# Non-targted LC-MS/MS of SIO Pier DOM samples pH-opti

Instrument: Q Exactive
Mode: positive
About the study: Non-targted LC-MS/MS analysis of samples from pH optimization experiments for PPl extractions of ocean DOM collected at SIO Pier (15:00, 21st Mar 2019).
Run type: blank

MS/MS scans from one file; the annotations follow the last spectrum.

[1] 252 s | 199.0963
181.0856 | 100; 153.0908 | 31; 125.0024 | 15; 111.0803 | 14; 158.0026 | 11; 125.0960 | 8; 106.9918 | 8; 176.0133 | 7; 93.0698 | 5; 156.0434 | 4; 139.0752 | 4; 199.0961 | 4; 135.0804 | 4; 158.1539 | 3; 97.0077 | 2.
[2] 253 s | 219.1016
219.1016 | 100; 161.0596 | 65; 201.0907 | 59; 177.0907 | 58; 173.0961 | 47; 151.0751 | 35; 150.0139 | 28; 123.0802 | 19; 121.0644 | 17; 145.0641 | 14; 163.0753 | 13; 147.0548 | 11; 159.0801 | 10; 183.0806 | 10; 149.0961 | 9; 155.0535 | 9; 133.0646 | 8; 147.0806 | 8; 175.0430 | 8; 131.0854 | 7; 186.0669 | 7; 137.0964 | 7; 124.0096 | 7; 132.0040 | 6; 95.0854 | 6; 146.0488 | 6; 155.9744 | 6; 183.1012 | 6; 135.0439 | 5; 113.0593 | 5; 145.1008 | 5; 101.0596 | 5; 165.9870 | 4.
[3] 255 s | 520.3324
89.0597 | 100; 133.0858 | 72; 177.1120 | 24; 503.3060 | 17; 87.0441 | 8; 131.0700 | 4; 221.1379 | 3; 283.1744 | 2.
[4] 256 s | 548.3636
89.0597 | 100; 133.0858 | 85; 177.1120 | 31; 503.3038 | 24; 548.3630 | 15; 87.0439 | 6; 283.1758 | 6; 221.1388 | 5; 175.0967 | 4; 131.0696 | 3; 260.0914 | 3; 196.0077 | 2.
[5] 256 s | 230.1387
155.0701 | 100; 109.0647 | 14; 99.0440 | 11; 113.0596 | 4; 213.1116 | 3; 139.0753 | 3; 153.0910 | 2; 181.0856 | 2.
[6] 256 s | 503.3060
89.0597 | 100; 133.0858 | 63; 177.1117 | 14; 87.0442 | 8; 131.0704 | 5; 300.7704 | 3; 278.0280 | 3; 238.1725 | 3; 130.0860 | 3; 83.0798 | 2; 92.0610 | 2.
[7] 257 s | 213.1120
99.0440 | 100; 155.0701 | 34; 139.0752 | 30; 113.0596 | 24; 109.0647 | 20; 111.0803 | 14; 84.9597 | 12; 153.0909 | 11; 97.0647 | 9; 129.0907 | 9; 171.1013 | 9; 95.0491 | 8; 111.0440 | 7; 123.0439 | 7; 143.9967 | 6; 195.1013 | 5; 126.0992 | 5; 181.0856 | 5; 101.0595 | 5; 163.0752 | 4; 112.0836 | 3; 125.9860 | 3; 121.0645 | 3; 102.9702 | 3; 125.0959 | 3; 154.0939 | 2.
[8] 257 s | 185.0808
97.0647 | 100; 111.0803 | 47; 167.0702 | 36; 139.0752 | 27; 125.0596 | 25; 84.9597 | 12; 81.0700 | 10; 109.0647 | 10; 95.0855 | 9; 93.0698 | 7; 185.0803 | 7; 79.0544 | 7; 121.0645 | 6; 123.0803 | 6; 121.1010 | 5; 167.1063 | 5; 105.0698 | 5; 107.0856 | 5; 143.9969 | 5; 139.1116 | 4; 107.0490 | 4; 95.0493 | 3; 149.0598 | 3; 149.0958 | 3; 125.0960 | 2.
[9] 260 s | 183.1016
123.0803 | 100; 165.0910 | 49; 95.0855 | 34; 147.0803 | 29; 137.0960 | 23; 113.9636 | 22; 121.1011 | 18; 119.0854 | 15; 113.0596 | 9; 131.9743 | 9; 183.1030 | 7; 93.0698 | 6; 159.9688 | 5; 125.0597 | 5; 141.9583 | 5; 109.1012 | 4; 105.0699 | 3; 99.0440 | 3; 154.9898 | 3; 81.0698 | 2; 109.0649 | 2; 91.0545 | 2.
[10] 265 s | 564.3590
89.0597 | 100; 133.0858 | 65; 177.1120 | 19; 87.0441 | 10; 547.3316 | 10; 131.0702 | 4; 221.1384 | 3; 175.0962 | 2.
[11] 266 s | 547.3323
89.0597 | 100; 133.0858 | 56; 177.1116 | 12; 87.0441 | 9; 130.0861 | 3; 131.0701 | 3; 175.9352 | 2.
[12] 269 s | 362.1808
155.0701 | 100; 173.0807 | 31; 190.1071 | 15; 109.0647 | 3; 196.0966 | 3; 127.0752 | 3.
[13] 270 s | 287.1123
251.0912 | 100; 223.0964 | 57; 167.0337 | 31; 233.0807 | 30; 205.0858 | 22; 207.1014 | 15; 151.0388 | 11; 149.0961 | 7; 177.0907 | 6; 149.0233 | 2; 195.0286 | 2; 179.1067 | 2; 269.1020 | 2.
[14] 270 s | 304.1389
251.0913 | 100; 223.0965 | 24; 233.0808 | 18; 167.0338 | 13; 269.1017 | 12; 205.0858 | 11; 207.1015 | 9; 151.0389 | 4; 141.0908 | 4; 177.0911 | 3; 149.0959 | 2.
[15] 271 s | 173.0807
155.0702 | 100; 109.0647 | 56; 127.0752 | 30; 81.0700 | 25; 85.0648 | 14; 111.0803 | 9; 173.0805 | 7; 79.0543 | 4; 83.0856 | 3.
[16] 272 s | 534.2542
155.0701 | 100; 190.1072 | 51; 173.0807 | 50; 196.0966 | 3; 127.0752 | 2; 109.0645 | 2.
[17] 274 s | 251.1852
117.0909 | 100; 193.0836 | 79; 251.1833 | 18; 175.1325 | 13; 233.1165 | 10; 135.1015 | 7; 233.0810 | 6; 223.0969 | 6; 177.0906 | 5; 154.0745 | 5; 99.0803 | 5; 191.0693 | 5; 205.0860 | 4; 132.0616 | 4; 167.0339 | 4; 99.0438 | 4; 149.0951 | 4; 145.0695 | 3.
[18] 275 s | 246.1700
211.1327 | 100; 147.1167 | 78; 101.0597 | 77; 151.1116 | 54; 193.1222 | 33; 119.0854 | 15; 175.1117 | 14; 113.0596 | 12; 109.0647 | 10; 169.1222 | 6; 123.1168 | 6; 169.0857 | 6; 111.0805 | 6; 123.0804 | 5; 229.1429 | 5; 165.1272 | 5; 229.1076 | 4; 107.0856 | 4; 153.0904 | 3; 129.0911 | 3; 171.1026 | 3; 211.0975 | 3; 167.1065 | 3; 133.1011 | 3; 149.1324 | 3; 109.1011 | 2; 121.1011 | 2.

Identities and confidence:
1 (199.0963): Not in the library, but it fragments like Terrein (CCCC1CC(=O)C(=O)C1=O) offset by +44.0262 = +C2H4O. Ion C10H15O4+, neutral C10H14O4. The link is tentative.
Peaks:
  93.0698 C7H9+
  125.0960 C8H13O+ loss of C2H2O3
  135.0804 C9H11O+ loss of CH2O2 + H2O
  139.0752 C8H11O2+ loss of C2H4O2
  153.0908 C9H13O2+ loss of CH2O2
  181.0856 C10H13O3+ loss of H2O
  199.0961 C10H15O4+ (precursor)
2 (219.1016): Ion formula C13H15O3+; adduct and structure open.
Peaks:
  95.0854 C7H11+
  101.0596 C5H9O2+
  113.0593 C6H9O2+
  121.0644 C8H9O+ loss of C5H6O2
  131.0854 C10H11+ loss of C3H4O3
  133.0646 C9H9O+ loss of C4H6O2
  135.0439 C8H7O2+ loss of C5H8O
  137.0964 C9H13O+ loss of C4H2O2
  145.0641 C10H9O+ loss of C3H6O2
  145.1008 C11H13+ loss of C2H2O3
  147.0806 C10H11O+ loss of C3H4O2
  149.0961 C10H13O+ loss of C3H2O2
  151.0751 C9H11O2+ loss of C4H4O
  159.0801 C11H11O+ loss of C2H4O2
  161.0596 C10H9O2+ loss of C3H6O
  163.0753 C10H11O2+ loss of C3H4O
  173.0961 C12H13O+ loss of CH2O2
  177.0907 C11H13O2+ loss of C2H2O
  183.0806 C13H11O+ loss of 2 H2O
  186.0669 C12H10O2+•
  201.0907 C13H13O2+ loss of H2O
  219.1016 C13H15O3+ (precursor)
3 (520.3324): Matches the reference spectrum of undecaethylene glycol. Formula C22H46O12, ion [M+NH4]+, structure OCCOCCOCCOCCOCCOCCOCCOCCOCCOCCOCCO.
Peaks:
  87.0441 C4H7O2+
  89.0597 C4H9O2+ (*CCOCCO)
  131.0700 C6H11O3+
  133.0858 C6H13O3+ (*CCOCCOCCO)
  177.1120 C8H17O4+ (*CCOCCOCCOCCO)
  221.1379 C10H21O5+ (*CCOCCOCCOCCOCCO)
  503.3060 C22H47O12+ loss of NH3
4 (548.3636): Likely formula C24H50O12 ([M+NH4]+, ion C24H54NO12+).
Possible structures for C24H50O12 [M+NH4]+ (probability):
  CCOCCOCCOCCOCCOCCOCCOCCOCCOCCOCCOCCO (in silico), p=0.13
  other, p=0.87
Peaks:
  87.0439 C4H7O2+
  89.0597 C4H9O2+
  133.0858 C6H13O3+
  177.1120 C8H17O4+
  221.1388 C10H21O5+
  283.1758 C12H27O7+
  548.3630 C24H54NO12+ (precursor)
5 (230.1387): Likely formula C11H16O4 ([M+NH4]+, ion C11H20NO4+).
Peaks:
  99.0440 C5H7O2+
  109.0647 C7H9O+
  155.0701 C8H11O3+ loss of C3H9NO
6 (503.3060): [M+H]+ of undecaethylene glycol (C22H46O12); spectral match. OCCOCCOCCOCCOCCOCCOCCOCCOCCOCCOCCO Co-elutes with 3, which gives this ion as a fragment: possibly formed in the source.
Peaks:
  87.0442 C4H7O2+
  89.0597 C4H9O2+ (*CCOCCO)
  131.0704 C6H11O3+
  133.0858 C6H13O3+ (*CCOCCOCCO)
  177.1117 C8H17O4+ (*CCOCCOCCOCCO)
7 (213.1120): Ion formula C11H17O4+; adduct and structure open.
Peaks:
  95.0491 C6H7O+
  97.0647 C6H9O+
  99.0440 C5H7O2+
  101.0595 C5H9O2+
  109.0647 C7H9O+
  111.0440 C6H7O2+
  111.0803 C7H11O+
  113.0596 C6H9O2+
  123.0439 C7H7O2+ loss of C4H10O2
  129.0907 C7H13O2+ loss of C4H4O2
  139.0752 C8H11O2+ loss of C3H6O2
  153.0909 C9H13O2+ loss of C2H4O2
  155.0701 C8H11O3+ loss of C3H6O
  171.1013 C9H15O3+ loss of C2H2O
  181.0856 C10H13O3+ loss of CH4O
  195.1013 C11H15O3+ loss of H2O
8 (185.0808): Likely formula C9H12O4 ([M+H]+, ion C9H13O4+).
Peaks:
  79.0544 C6H7+
  81.0700 C6H9+
  93.0698 C7H9+ loss of C2H4O4
  95.0855 C7H11+ loss of C2H2O4
  97.0647 C6H9O+ loss of C3H4O3
  105.0698 C8H9+ loss of CH4O4
  107.0856 C8H11+ loss of CH2O4
  109.0647 C7H9O+ loss of C2H4O3
  111.0803 C7H11O+ loss of C2H2O3
  121.0645 C8H9O+ loss of CH2O2 + H2O
  125.0596 C7H9O2+ loss of C2H4O2
  139.0752 C8H11O2+ loss of CH2O2
  167.0702 C9H11O3+ loss of H2O
  185.0803 C9H13O4+ (precursor)
9 (183.1016): Likely formula C10H14O3 ([M+H]+, ion C10H15O3+).
Peaks:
  93.0698 C7H9+ loss of C3H6O3
  95.0855 C7H11+ loss of C3H4O3
  113.0596 C6H9O2+ loss of C4H6O
  119.0854 C9H11+ loss of CH2O2 + H2O
  121.1011 C9H13+ loss of CH2O3
  125.0597 C7H9O2+ loss of C3H6O
  137.0960 C9H13O+ loss of CH2O2
  147.0803 C10H11O+ loss of 2 H2O
  165.0910 C10H13O2+ loss of H2O
  183.1030 C10H15O3+ (precursor)
10 (564.3590): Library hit: dodecaethylene glycol; C24H50O13; [M+NH4]+; OCCOCCOCCOCCOCCOCCOCCOCCOCCOCCOCCOCCO. Stereochemistry is not determined.
Peaks:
  87.0441 C4H7O2+
  89.0597 C4H9O2+ (*CCOCCO)
  131.0702 C6H11O3+
  133.0858 C6H13O3+ (*CCOCCOCCO)
  175.0962 C8H15O4+
  177.1120 C8H17O4+ (*CCOCCOCCOCCO)
  221.1384 C10H21O5+ (*CCOCCOCCOCCOCCO)
  547.3316 C24H51O13+ loss of NH3
11 (547.3323): Ion formula C24H51O13+; adduct and structure open. Class: Organooxygen compounds.
Peaks:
  87.0441 C4H7O2+
  89.0597 C4H9O2+
  133.0858 C6H13O3+
  177.1116 C8H17O4+
12 (362.1808): Ion formula C16H28NO8+; adduct and structure open.
Peaks:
  155.0701 C8H11O3+
  173.0807 C8H13O4+
  190.1071 C8H16NO4+
13 (287.1123): Ion formula C13H19O7+; adduct and structure open.
Peaks:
  149.0961 C10H13O+
  151.0388 C8H7O3+
  167.0337 C8H7O4+
  177.0907 C11H13O2+
  205.0858 C12H13O3+ loss of CH6O4
  207.1014 C12H15O3+ loss of CH4O4
  223.0964 C12H15O4+ loss of CH2O2 + H2O
  233.0807 C13H13O4+ loss of 3 H2O
  251.0912 C13H15O5+ loss of 2 H2O
14 (304.1389): Likely formula C13H18O7 ([M+NH4]+, ion C13H22NO7+).
Possible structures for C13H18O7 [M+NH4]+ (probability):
  O=C(O)CCCCCCC1OC(=O)C(CO)=C1C(=O)O, p=0.30
  2-(2,5,8-trioxodecyl)propanedioic acid, CCC(=O)CCC(=O)CCC(=O)CC(C(=O)O)C(=O)O, p=0.05
  CC(C)(C)C1C(=O)OC(=O)C1CC(CC(=O)O)C(=O)O, p=0.04
  other, p=0.61
Peaks:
  167.0338 C8H7O4+
  205.0858 C12H13O3+ loss of CH9NO4
  207.1015 C12H15O3+ loss of CH7NO4
  223.0965 C12H15O4+ loss of CH7NO3
  233.0808 C13H13O4+ loss of H9NO3
  251.0913 C13H15O5+ loss of 2 H2O + NH3
  269.1017 C13H17O6+ loss of H2O + NH3
15 (173.0807): Ion formula C8H13O4+; adduct and structure open. Co-elutes with 12, which gives this ion as a fragment: possibly formed in the source.
Peaks:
  81.0700 C6H9+ loss of C2H4O4
  85.0648 C5H9O+ loss of C3H4O3
  109.0647 C7H9O+ loss of CH2O2 + H2O
  111.0803 C7H11O+ loss of CH2O3
  127.0752 C7H11O2+ loss of CH2O2
  155.0702 C8H11O3+ loss of H2O
  173.0805 C8H13O4+ (precursor)
16 (534.2542): Best ion formula, uncertain: C24H40NO12+.
Peaks:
  155.0701 C8H11O3+
  173.0807 C8H13O4+
  190.1072 C8H16NO4+
17 (251.1852): Likely formula C12H26O5 ([M+H]+, ion C12H27O5+). Class: Organooxygen compounds.
Possible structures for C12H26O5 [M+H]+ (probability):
  Tetrapropylene glycol, CC(O)COC(C)COC(C)COC(C)CO, p=0.45
  CC(O)COC(C)COCC(C)OCC(C)O, p=0.08
  CC(O)COCC(C)OC(C)COCC(C)O, p=0.07
  1-[2-[2-(2-hydroxypropoxy)propoxy]propoxy]propan-2-ol, CC(O)COCC(C)OCC(C)OCC(C)O, p=0.05
  CC(CO)OC(C)COCC(C)OC(C)CO (in silico), p=0.03
  other, p=0.32
Peaks:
  99.0803 C6H11O+
  117.0909 C6H13O2+
  135.1015 C6H15O3+
  175.1325 C9H19O3+ loss of C3H8O2
  251.1833 C12H27O5+ (precursor)
18 (246.1700): Ion formula C12H24NO4+; adduct and structure open.
Peaks:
  101.0597 C5H9O2+
  107.0856 C8H11+
  109.0647 C7H9O+
  111.0805 C7H11O+
  113.0596 C6H9O2+
  119.0854 C9H11+
  123.1168 C9H15+
  147.1167 C11H15+ loss of CH9NO4
  151.1116 C10H15O+ loss of C2H9NO3
  165.1272 C11H17O+ loss of CH7NO3
  169.0857 C9H13O3+ loss of C3H11NO
  169.1222 C10H17O2+ loss of C2H7NO2
  175.1117 C12H15O+ loss of H9NO3
  193.1222 C12H17O2+ loss of 2 H2O + NH3
  211.1327 C12H19O3+ loss of H2O + NH3
  229.1429 C12H21O4+ loss of NH3
